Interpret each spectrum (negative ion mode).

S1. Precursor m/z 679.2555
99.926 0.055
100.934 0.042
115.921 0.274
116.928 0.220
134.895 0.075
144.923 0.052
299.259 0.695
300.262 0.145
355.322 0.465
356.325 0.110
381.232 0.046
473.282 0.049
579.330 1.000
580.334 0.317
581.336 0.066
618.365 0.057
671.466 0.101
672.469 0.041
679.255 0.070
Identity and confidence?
No annotation.

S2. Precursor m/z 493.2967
91.055 0.284 C7H7-
157.087 0.063 C8H13O3-
175.076 0.048 C11H11O2-
273.222 0.049 C19H29O-
405.316 0.192 C29H41O- (C2O4 lost)
449.306 0.330 C30H41O3- (CO2 lost)
493.296 1.000 C31H41O5- precursor
Which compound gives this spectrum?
C31H41O5-; most likely C31H42O5 as [M-H]-. No structure assigned. (p = 0.97).

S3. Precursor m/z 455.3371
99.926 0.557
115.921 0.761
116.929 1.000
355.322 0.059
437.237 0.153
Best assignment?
Not annotated.

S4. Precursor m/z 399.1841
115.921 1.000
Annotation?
Not annotated.

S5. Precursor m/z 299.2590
253.254 0.287 C17H33O- (CH2O2 lost)
299.259 1.000 C18H35O3- precursor
Best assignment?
The ion is C18H35O3-. Likely class: Fatty Acyls. (p = 1.00).

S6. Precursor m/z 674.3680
78.959 0.188 O3P-
125.097 0.309 C8H13O-
152.996 0.132 C3H6O5P-
168.007 0.045 C3H7NO5P-
187.098 0.440 C9H15O4-
255.233 0.068 C16H31O2-
256.236 0.051
279.233 0.099 C18H31O2-
323.090 0.053 C12H20O8P-
394.128 0.108 C15H25NO9P-
674.368 1.000 C33H57NO11P- precursor
Best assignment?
The ion is C33H57NO11P-. Likely class: Glycerophospholipids. (p = 0.98).

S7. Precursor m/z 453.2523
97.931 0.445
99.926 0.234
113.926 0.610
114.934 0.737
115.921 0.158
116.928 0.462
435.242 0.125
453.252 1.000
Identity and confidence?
Unassigned.

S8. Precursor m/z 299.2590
253.254 0.326 C17H33O- (CH2O2 lost)
299.259 1.000 C18H35O3- precursor
Identity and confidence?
The ion is C18H35O3-. Likely class: Fatty Acyls. (p = 1.00).
